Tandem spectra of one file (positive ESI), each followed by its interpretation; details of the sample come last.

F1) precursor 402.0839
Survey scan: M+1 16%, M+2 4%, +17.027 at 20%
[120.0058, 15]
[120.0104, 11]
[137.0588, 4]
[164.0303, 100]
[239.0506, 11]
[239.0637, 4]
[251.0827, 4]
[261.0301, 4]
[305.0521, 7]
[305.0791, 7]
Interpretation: No annotation. Observed at 352 s.

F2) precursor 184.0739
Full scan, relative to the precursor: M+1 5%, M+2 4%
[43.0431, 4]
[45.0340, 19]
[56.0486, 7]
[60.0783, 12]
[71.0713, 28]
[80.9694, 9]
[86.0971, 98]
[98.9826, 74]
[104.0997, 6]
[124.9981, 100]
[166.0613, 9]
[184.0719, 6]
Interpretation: The ion is C5H15NO4P+. Observed at 353 s.
Peaks:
  45.0340: C2H5O+
  56.0486: C3H6N+
  86.0971: C5H12N+ loss of H3PO4
  98.9826: H4O4P+ loss of C5H11N
  124.9981: C2H6O4P+ loss of C3H9N
  166.0613: C5H13NO3P+ loss of H2O
  184.0719: C5H15NO4P+ precursor

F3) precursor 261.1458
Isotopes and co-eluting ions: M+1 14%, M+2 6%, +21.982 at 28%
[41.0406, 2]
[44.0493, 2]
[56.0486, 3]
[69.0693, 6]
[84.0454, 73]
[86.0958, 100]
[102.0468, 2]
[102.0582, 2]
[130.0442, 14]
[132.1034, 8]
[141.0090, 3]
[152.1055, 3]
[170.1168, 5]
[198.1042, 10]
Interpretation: Formula C11H20N2O5, ion [M+H]+. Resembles gamma-Glutamylleucine (C(CC(N)C(=O)O)C(O)=NC(CC(C)C)C(=O)O) but not peak for peak; possibly an isomer. Class: Carboxylic acids and derivatives. Observed at 363 s.
Peaks:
  69.0693: C5H9+
  84.0454: C4H6NO+
  86.0958: C5H12N+
  152.1055: C9H14NO+
  170.1168: C9H16NO2+ loss of C2H5NO3

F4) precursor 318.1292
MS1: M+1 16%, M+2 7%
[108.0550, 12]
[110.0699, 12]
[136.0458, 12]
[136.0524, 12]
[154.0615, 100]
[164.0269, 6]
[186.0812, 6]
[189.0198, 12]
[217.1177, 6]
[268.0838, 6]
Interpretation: No confident match or formula. Observed at 354 s.

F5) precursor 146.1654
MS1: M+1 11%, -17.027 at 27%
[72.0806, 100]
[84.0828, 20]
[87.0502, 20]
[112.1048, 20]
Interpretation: Ion C7H20N3+, likely [M+H]+ of C7H19N3; structure open. Class: Organonitrogen compounds. Observed at 360 s.
Chance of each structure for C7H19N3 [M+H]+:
  30% spermidine, NCCCCNCCCN
  70% none of these
Peaks:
  72.0806: C4H10N+ loss of C3H10N2

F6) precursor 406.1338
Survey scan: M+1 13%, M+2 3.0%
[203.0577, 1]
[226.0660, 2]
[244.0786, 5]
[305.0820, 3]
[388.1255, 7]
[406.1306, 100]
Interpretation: Neutral formula C14H25NO11 ([M+Na]+); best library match Gal.beta.1-4GlcNAc, SMILES CC(=O)NC1C(O)OC(CO)C(OC2OC(CO)C(O)C(O)C2O)C1O. A positional isomer or stereoisomer could give the same spectrum. (Organic oxygen compounds / Organooxygen compounds). Observed at 359 s.
Peaks:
  226.0660: C8H13NNaO5+
  244.0786: C8H15NNaO6+
  305.0820: C10H18NaO9+
  406.1306: C14H25NNaO11+ precursor

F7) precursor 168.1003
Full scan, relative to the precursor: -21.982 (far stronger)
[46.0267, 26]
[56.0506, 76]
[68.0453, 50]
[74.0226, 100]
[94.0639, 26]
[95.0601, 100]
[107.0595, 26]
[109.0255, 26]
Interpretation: The ion is C7H15NNaO2+. Another ion of the same compound would help confirm this. Observed at 366 s.
Peaks:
  56.0506: C3H6N+
  74.0226: C2H4NO2+ loss of C5H11Na
  109.0255: C4H6NaO2+ loss of C3H9N

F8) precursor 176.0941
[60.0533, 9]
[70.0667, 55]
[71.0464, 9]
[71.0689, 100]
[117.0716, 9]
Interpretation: Unknown. Observed at 355 s.

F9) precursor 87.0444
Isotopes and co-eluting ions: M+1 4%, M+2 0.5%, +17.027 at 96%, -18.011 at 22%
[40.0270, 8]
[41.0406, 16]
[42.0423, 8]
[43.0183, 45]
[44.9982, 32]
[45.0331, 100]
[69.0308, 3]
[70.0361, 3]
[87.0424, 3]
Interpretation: The ion is C4H7O2+. Observed at 359 s.
Peaks:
  43.0183: C2H3O+ loss of C2H4O
  44.9982: CHO2+ loss of C3H6
  45.0331: C2H5O+ loss of C2H2O
  87.0424: C4H7O2+ precursor

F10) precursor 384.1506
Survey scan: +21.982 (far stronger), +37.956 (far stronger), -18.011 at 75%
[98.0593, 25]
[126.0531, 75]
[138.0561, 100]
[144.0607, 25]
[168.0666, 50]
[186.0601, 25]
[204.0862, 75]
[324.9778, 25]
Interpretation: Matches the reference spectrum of Gal.beta.1-4GlcNAc. Formula C14H25NO11, ion [M+H]+, structure CC(=O)NC1C(O)OC(CO)C(OC2OC(CO)C(O)C(O)C2O)C1O. The isomer Glycan Lacto-N-biose (CC(=O)NC1C(O)OC(CO)C(O)C1OC1OC(CO)C(O)C(O)C1O) fits about as well. Class: Organic oxygen compounds / Organooxygen compounds. Observed at 360 s.
Peaks:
  138.0561: C7H8NO2+
  168.0666: C8H10NO3+
  204.0862: C8H14NO5+

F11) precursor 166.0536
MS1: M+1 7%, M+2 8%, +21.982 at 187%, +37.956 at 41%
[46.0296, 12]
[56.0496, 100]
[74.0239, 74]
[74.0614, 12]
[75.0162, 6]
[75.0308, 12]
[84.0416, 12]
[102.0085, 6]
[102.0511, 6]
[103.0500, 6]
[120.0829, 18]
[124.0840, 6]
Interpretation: C5H11NO3S, [M+H]+: Methionine sulfoxide or an isomer (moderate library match). CS(=O)CCC(N)C(=O)O. (Organic acids and derivatives > Carboxylic acids and derivatives). Observed at 364 s.
Peaks:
  56.0496: C3H6N+
  74.0239: C2H4NO2+ loss of C3H8OS
  74.0614: C3H8NO+ loss of C2H4O2S

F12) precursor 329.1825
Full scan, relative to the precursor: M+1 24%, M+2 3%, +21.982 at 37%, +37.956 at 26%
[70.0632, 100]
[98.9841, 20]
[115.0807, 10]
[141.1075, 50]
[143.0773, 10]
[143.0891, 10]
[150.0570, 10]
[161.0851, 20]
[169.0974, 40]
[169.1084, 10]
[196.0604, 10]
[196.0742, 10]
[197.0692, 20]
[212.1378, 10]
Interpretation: Unassigned. Observed at 362 s.

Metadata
Organism: Homo sapiens
MS platform: ABI Sciex 6600 TripleTOF
Study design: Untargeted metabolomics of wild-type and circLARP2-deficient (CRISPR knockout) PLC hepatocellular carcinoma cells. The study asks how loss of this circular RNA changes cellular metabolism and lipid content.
Run details: material: Cultured cells; strain: PLC/PRF/5 (PLC) hepatocellular carcinoma cell line; genotype: wild type; chromatography: HILIC; ACQUITY UPLC BEH Amide (100 x 2.1mm,1.7um)
Title: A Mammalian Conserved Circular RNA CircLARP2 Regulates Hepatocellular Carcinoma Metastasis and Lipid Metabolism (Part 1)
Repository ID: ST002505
